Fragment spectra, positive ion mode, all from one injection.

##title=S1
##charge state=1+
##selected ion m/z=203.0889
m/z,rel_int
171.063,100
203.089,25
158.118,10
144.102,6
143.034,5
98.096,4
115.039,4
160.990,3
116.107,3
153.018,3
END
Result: C7H16NaO5+; most likely C7H16O5 as [M+Na]+. No structure assigned. Confidence 0.96. RT 26 s.
Structure candidates for C7H16O5 [M+Na]+, most likely first: COC(CC(O)C(O)CO)OC (in silico), p=7% | COC(OC)C(O)C(O)C(C)O (in silico), p=4% | none of these, p=89%
Annotated peaks: 171.063 C6H12NaO4+ | 203.089 C7H16NaO5+ (precursor)

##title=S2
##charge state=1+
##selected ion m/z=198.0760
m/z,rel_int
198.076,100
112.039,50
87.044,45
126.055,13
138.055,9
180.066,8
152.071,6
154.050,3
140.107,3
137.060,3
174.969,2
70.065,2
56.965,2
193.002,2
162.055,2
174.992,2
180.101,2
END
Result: The ion is C9H12NO4+. Confidence 0.99. RT 22 s.
Annotated peaks: 70.065 C4H8N+ | 87.044 C4H7O2+ | 112.039 C5H6NO2+ | 126.055 C6H8NO2+ | 137.060 C8H9O2+ | 138.055 C7H8NO2+ | 152.071 C8H10NO2+ | 154.050 C7H8NO3+ | 180.066 C9H10NO3+ | 198.076 C9H12NO4+ (precursor)

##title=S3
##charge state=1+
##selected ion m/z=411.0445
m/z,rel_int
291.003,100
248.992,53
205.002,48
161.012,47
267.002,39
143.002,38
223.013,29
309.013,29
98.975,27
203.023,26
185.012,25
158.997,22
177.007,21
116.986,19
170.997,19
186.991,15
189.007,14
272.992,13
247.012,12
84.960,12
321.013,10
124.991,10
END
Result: Formula only (level 4): C10H20O13P2, [M+H]+. RT 20 s.
Annotated peaks: 116.986 H7O3P2+ | 143.002 C2H9O3P2+ | 158.997 C2H9O4P2+ | 161.012 C2H11O4P2+ | 170.997 C3H9O4P2+ | 177.007 C2H11O5P2+ | 185.012 C4H11O4P2+ | 186.991 C3H9O5P2+ | 189.007 C3H11O5P2+ | 203.023 C4H13O5P2+ | 205.002 C3H11O6P2+ | 223.013 C3H13O7P2+ | 247.012 C5H13O7P2+ | 248.992 C4H11O8P2+ | 267.002 C4H13O9P2+ | 272.992 C6H11O8P2+ | 291.003 C6H13O9P2+ | 309.013 C6H15O10P2+ | 321.013 C7H15O10P2+

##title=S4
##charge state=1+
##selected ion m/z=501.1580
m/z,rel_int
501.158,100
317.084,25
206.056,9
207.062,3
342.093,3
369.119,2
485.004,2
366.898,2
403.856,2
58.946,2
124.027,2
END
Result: C20H30NaO13+; most likely C20H30O13 as [M+Na]+. No structure assigned. Likely class: Organooxygen compounds. Confidence 0.92. RT 31 s.
Annotated peaks: 206.056 C9H11NaO4+• | 317.084 C11H18NaO9+ | 369.119 C17H21O9+ | 501.158 C20H30NaO13+ (precursor)

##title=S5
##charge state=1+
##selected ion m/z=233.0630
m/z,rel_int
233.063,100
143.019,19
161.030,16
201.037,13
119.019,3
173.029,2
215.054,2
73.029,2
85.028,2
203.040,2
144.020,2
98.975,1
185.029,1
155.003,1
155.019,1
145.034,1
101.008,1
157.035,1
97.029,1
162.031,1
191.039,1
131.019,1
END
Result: C7H14NaO7+; most likely C7H14O7 as [M+Na]+. No structure assigned. Confidence 0.91. RT 17 s.
Structure candidates for C7H14O7 [M+Na]+, most likely first: 1-methoxycyclohexane-1,2,3,4,5,6-hexol, COC1(O)C(O)C(O)C(O)C(O)C1O, p=7% | 2-(hydroxymethyl)-6-methylperoxyoxane-3,4,5-triol, COOC1OC(CO)C(O)C(O)C1O, p=5% | 6-(hydroxymethyl)-2-methoxyoxane-2,3,4,5-tetrol, COC1(O)OC(CO)C(O)C(O)C1O, p=4% | none of these, p=84%
Annotated peaks: 73.029 C3H5O2+ | 85.028 C4H5O2+ | 97.029 C5H5O2+ | 143.019 C2H7O7+ | 155.019 C3H7O7+ | 157.035 C3H9O7+ | 201.037 C6H10NaO6+ | 233.063 C7H14NaO7+ (precursor)

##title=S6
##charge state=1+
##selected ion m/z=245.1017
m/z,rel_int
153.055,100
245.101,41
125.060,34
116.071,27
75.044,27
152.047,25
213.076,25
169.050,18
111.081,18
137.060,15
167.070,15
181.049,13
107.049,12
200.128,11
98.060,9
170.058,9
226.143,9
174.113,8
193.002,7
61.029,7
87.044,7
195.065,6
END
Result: C11H17O6+; most likely C11H16O6 as [M+H]+. No structure assigned. Confidence 0.91. RT 23 s.
Annotated peaks: 61.029 C2H5O2+ | 75.044 C3H7O2+ | 87.044 C4H7O2+ | 107.049 C7H7O+ | 111.081 C7H11O+ | 125.060 C7H9O2+ | 137.060 C8H9O2+ | 152.047 C8H8O3+• | 153.055 C8H9O3+ | 167.070 C9H11O3+ | 169.050 C8H9O4+ | 181.049 C9H9O4+ | 195.065 C10H11O4+ | 213.076 C10H13O5+ | 245.101 C11H17O6+ (precursor)

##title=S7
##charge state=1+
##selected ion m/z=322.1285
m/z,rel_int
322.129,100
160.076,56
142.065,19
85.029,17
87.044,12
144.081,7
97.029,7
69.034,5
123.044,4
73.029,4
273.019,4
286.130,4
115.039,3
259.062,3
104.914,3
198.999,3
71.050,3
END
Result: The ion is C16H20NO6+. Confidence 1.00. RT 25 s.
Annotated peaks: 69.034 C4H5O+ | 71.050 C4H7O+ | 73.029 C3H5O2+ | 85.029 C4H5O2+ | 87.044 C4H7O2+ | 97.029 C5H5O2+ | 115.039 C5H7O3+ | 123.044 C7H7O2+ | 142.065 C10H8N+ | 144.081 C10H10N+ | 160.076 C10H10NO+ | 322.129 C16H20NO6+ (precursor)

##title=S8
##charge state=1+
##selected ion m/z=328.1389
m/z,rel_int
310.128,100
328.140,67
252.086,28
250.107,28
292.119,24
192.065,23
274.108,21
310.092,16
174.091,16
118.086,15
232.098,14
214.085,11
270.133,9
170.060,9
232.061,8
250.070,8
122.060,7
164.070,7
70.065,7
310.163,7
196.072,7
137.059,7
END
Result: C15H22NO7+; most likely C15H21NO7 as [M+H]+. No structure assigned. Confidence 0.93. RT 23 s.
Annotated peaks: 70.065 C4H8N+ | 118.086 C5H12NO2+ | 122.060 C7H8NO+ | 137.059 C8H9O2+ | 164.070 C9H10NO2+ | 170.060 C11H8NO+ | 174.091 C11H12NO+ | 192.065 C10H10NO3+ | 232.061 C12H10NO4+ | 232.098 C13H14NO3+ | 250.070 C12H12NO5+ | 250.107 C13H16NO4+ | 252.086 C12H14NO5+ | 270.133 C13H20NO5+ | 274.108 C15H16NO4+ | 292.119 C15H18NO5+ | 310.128 C15H20NO6+ | 328.140 C15H22NO7+ (precursor)

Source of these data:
MS platform: Q Exactive
Study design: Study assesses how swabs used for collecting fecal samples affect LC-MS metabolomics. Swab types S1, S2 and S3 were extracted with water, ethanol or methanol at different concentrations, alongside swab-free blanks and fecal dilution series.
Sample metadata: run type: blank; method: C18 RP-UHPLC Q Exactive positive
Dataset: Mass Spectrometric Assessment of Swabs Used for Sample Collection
Keywords: Swab, metabolomics, GNPS, feces
MassIVE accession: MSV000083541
